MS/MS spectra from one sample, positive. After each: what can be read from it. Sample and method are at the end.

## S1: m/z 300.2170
very strong at m/z 85.0289 [C4H5O2+].
strong at m/z 300.2178 [C16H30NO4+ (precursor)].
medium at m/z 241.1424, 144.1008, 139.1119 [C9H15O+].
weak at m/z 86.0321.
Level 3: CAR 9:1 | C16H29NO4 | [M+H]+. RT = 4.7 min

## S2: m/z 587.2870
very strong at m/z 464.2186 [C26H30N3O5+].
strong at m/z 465.2242, 450.2018 [C25H28N3O5+], 466.2319.
medium at m/z 451.2086, 587.2906 [C33H39N4O6+ (precursor)], 285.1241 [C16H17N2O3+], 585.2523, 286.1306, 452.2117, 392.1934, 299.1476, 180.1030, 437.1900.
weak at m/z 333.1830, 332.1752 [C21H22N3O+], 558.0140, 420.2252.
Likely formula C33H38N4O6 ([M+H]+, ion C33H39N4O6+). RT = 5.1 min.
Ranked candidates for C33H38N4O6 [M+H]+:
- C=CC1=C(C)C(Cc2[nH]c(C=c3[nH]c(=CC4=NC(=O)C(C)C4=CC)c(C)c3CCC(=O)O)c(CCC(=O)O)c2C)NC1=O 30%
- none of these 70%

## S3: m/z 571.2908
very strong at m/z 491.3344 [C27H48NaO6+ loss of SO3].
strong at m/z 492.3387.
medium at m/z 473.3242 [C27H46NaO5+ loss of H2O4S], 474.3277, 493.3422.
Likely formula C27H48O9S ([M+Na]+, ion C27H48NaO9S+). Class: Steroids and steroid derivatives. RT = 5.3 min.
Ranked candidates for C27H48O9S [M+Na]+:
- 5beta-scymnol sulfate, CC(CCC(O)C(CO)COS(=O)(=O)O)C1CCC2C3C(O)CC4CC(O)CCC4(C)C3CC(O)C12C 30%
- none of these 70%

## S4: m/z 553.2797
very strong at m/z 473.3242 [C27H46NaO5+ loss of SO3].
strong at m/z 474.3267.
medium at m/z 475.3372, 455.3111.
weak at m/z 476.3424.
Likely formula C27H46O8S ([M+Na]+, ion C27H46NaO8S+). RT = 5.3 min

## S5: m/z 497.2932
very strong at m/z 399.3256 [C27H43O2+ loss of H2O4S], 381.3156.
strong at m/z 253.1949 [C19H25+], 400.3289, 417.3363 [C27H45O3+ loss of SO3].
medium at m/z 271.2058 [C19H27O+], 382.3189, 281.2268 [C21H29+], 159.1164 [C12H15+], 145.1014 [C11H13+], 147.1165 [C11H15+], 213.1636 [C16H21+], 161.1323 [C12H17+], 215.1796 [C16H23+], 187.1487 [C14H19+], 227.1786 [C17H23+], 418.3397, 255.2098.
5b-Cyprinol sulfate, CC(CCCC(CO)COS(=O)(=O)O)C1CCC2C3C(O)CC4CC(O)CCC4(C)C3CC(O)C12C or a close isomer (C27H48O8S, [M+H-2H2O]+). RT = 5.6 min.
Ranked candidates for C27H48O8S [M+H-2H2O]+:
- CC(CCCC(C)(O)COS(=O)(=O)O)C1CCC2C3C(O)CC4CC(O)CCC4(C)C3CC(O)C12C 7%
- 5b-Cyprinol sulfate, CC(CCCC(CO)COS(=O)(=O)O)C1CCC2C3C(O)CC4CC(O)CCC4(C)C3CC(O)C12C 7%
- none of these 86%

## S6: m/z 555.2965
very strong at m/z 475.3395 [C27H48NaO5+ loss of SO3].
strong at m/z 476.3428.
medium at m/z 457.3288 [C27H46NaO4+ loss of H2O4S], 458.3324.
weak at m/z 477.3462, 493.3493.
Likely formula C27H48O8S ([M+Na]+, ion C27H48NaO8S+). RT = 5.6 min

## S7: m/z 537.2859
very strong at m/z 457.3282 [C27H46NaO4+ loss of SO3].
strong at m/z 458.3307.
medium at m/z 439.3149, 440.3166, 400.3363.
weak at m/z 459.3345, 149.1309.
Likely formula C27H46O7S ([M+Na]+, ion C27H46NaO7S+). RT = 5.9 min

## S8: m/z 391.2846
very strong at m/z 355.2628 [C24H35O2+ loss of 2 H2O], 337.2524 [C24H33O+ loss of 3 H2O].
strong at m/z 159.1168 [C12H15+], 199.1481 [C15H19+], 147.1169 [C11H15+], 173.1324 [C13H17+], 356.2662, 145.1013 [C11H13+].
medium at m/z 319.2424 [C24H31+ loss of H8O4], 213.1638 [C16H21+], 133.1013 [C10H13+], 161.1324 [C12H17+], 185.1325 [C14H17+], 338.2563, 119.0858 [C9H11+], 105.0703 [C8H9+], 107.0859 [C8H11+], 109.1015 [C8H13+].
Composition C24H39O4+; not identified further. Possibly formed in the source. RT = 6.1 min

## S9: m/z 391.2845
very strong at m/z 355.2638 [C24H35O2+ loss of 2 H2O], 337.2524 [C24H33O+ loss of 3 H2O].
strong at m/z 159.1165 [C12H15+], 147.1170 [C11H15+], 173.1322 [C13H17+], 145.1009 [C11H13+], 119.0851 [C9H11+], 199.1473 [C15H19+], 319.2407, 161.1325 [C12H17+], 213.1637 [C16H21+].
medium at m/z 356.2665, 121.1014 [C9H13+], 133.1017 [C10H13+], 107.0857 [C8H11+], 185.1314, 109.1012 [C8H13+], 105.0700 [C8H9+].
Composition C24H39O4+; not identified further. Possibly formed in the source. RT = 6.2 min

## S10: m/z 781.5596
very strong at m/z 373.2736 [C24H37O3+], 355.2629 [C24H35O2+].
strong at m/z 389.2681 [C24H37O4+], 391.2845 [C24H39O4+].
medium at m/z 356.2661, 337.2526 [C24H33O+], 374.2791, 390.2715, 309.2596, 338.2591, 392.2865, 371.2594 [C24H35O3+].
weak at m/z 375.2793, 310.2599, 247.1709, 357.2742.
Composition C48H77O8+; not identified further. RT = 6.2 min

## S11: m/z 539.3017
very strong at m/z 459.3438 [C27H48NaO4+ loss of SO3].
strong at m/z 457.3284 [C27H46NaO4+ loss of H2O3S], 441.3343 [C27H46NaO3+ loss of H2O4S], 460.3498.
medium at m/z 442.3372, 423.3242, 458.3323, 439.3209 [C24H48NaO3S+ loss of C3O4], 461.3511, 405.3111.
weak at m/z 184.0763, 381.3163, 421.3088.
Likely formula C27H48O7S ([M+Na]+, ion C27H48NaO7S+). RT = 6.3 min

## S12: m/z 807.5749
very strong at m/z 415.2820 [C24H40NaO4+].
strong at m/z 416.2852.
medium at m/z 433.2921 [C24H42NaO5+], 434.2960.
weak at m/z 417.2882.
Composition C48H80NaO8+; not identified further. RT = 6.4 min

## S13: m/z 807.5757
very strong at m/z 415.2822 [C24H40NaO4+].
strong at m/z 416.2858.
medium at m/z 433.2927 [C24H42NaO5+], 413.2662 [C24H38NaO4+], 434.2946.
weak at m/z 417.2885.
Composition C48H80NaO8+; not identified further. RT = 6.4 min

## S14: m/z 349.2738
very strong at m/z 331.2633 [C22H35O2+ loss of H2O], 303.2681 [C21H35O+ loss of CH2O2].
medium at m/z 191.1421 [C13H19O+], 332.2646, 179.1426 [C12H19O+], 107.0857 [C8H11+], 304.2700, 121.1013 [C9H13+], 161.1329 [C12H17+], 135.0809 [C9H11O+], 163.1475 [C12H19+], 133.1017 [C10H13+], 119.0857 [C9H11+], 149.0958 [C10H13O+], 137.0958 [C9H13O+], 123.0785, 95.0858 [C7H11+], 135.1163 [C10H15+].
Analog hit: copalic acid | C=C1CCC2C(C)(C)CCCC2(C)C1CCC(C)=CC(=O)O | [M+H]+ | delta +44.0262 | +C2H4O. Ion C22H37O3+, neutral C22H36O3. The scaffold is a hypothesis. RT = 6.6 min

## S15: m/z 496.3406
very strong at m/z 184.0732 [C5H15NO4P+].
medium at m/z 104.1073 [C5H14NO+], 496.3410 [C24H51NO7P+ (precursor)], 124.9998 [C2H6O4P+], 86.0969 [C5H12N+], 185.0760.
weak at m/z 313.2737 [C19H37O3+], 478.3290.
Level 3: LPC 16:0 | C24H50NO7P | [M+H]+. RT = 6.7 min

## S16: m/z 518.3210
very strong at m/z 459.2489 [C21H41NaO7P+ loss of C3H9N].
strong at m/z 104.1077 [C5H14NO+].
medium at m/z 460.2514, 313.2727, 146.9823 [C2H5NaO4P+], 518.3198 [C24H50NNaO7P+ (precursor)], 461.2567, 314.2761.
weak at m/z 105.1121.
[M+Na]+ of LPC 16:0, C24H50NO7P. RT = 6.7 min

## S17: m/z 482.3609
very strong at m/z 104.1072 [C5H14NO+], 184.0729 [C5H15NO4P+].
strong at m/z 482.3614 [C24H53NO6P+ (precursor)], 125.0000 [C2H6O4P+].
medium at m/z 480.3452, 86.0967 [C5H12N+], 181.0265, 105.1102, 166.0620 [C5H13NO3P+], 240.0988, 185.0770.
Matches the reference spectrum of LPC O-16:0: C24H52NO6P, ion [M+H]+. RT = 6.9 min

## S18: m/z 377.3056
very strong at m/z 359.2946 [C24H39O2+ loss of H2O], 331.2992 [C23H39O+ loss of CH2O2].
medium at m/z 191.1430 [C13H19O+], 360.2984, 119.0855 [C9H11+], 179.1429 [C12H19O+], 163.1477 [C12H19+], 123.0807 [C8H11O+], 332.3028, 133.1017 [C10H13+], 107.0852 [C8H11+], 135.0805 [C9H11O+], 147.1174 [C11H15+], 121.1015 [C9H13+], 149.0962 [C10H13O+], 161.1322 [C12H17+], 175.1489 [C13H19+], 137.1330 [C10H17+].
Likely formula C24H40O3 ([M+H]+, ion C24H41O3+). RT = 7.2 min.
Ranked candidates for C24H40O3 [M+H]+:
- CCCCCc1oc(C=CCCCCCCCCCCC(=O)O)c(C)c1C (in silico) 12%
- none of these 88%

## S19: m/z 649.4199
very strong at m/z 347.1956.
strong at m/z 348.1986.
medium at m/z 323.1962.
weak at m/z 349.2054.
Unassigned. RT = 7.9 min

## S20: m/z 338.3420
very strong at m/z 97.1017 [C7H13+], 83.0860 [C6H11+], 135.1166 [C10H15+], 121.1012 [C9H13+], 95.0858 [C7H11+], 107.0858 [C8H11+].
strong at m/z 149.1325 [C11H17+], 111.0806 [C7H11O+], 114.0913 [C6H12NO+], 100.0760 [C5H10NO+], 93.0703 [C7H9+], 338.3418 [C22H44NO+ (precursor)], 97.0648 [C6H9O+], 109.1013 [C8H13+], 128.1070 [C7H14NO+], 125.0957 [C8H13O+], 81.0703 [C6H9+], 303.3045 [C22H39+ loss of H2O + NH3].
Composition C22H44NO+; not identified further. RT = 9.7 min

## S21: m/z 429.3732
very strong at m/z 165.0906 [C10H13O2+].
medium at m/z 177.0905 [C11H13O2+], 429.3723 [C29H49O2+ (precursor)], 205.1223 [C13H17O2+], 191.1077, 163.1110 [C11H15O+], 149.0978, 166.0946, 175.1104, 427.3053, 135.0813 [C9H11O+], 137.0963 [C9H13O+], 192.1104, 219.1381 [C14H19O2+].
weak at m/z 121.1018 [C9H13+], 215.1434 [C15H19O+], 173.1318 [C13H17+].
Composition C29H49O2+; not identified further. RT = 10.3 min.
Ranked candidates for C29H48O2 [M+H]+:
- Cc1c(C)c2c(c(C)c1O)CCC(C)(C=CCC(C)CCCC(C)CCCC(C)C)O2 26%
- none of these 74%

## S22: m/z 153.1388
very strong at m/z 153.1383 [C9H17N2+ (precursor)].
medium at m/z 125.1080 [C7H13N2+ loss of C2H4], 96.0808 [C6H10N+ loss of C3H7N], 111.0910 [C6H11N2+ loss of C3H6].
weak at m/z 98.0845.
Composition C9H17N2+; not identified further. RT = 11.6 min

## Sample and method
Organism: Kyphosus hawaiiensis
Acquired on: maXis
Preparation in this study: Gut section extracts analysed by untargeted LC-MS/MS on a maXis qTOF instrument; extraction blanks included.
Study design: Untargeted metabolomics of gut sections from Kyphosus fish fed monodiets of seaweeds (Sargassum, Gracilaria or a mixture) in captivity, compared with wild-caught fish. The design compares diets and gut sections.
Material: gut (foregut or midgut)
Treatment: Gracilaria diet
Setting: farmed
Dataset: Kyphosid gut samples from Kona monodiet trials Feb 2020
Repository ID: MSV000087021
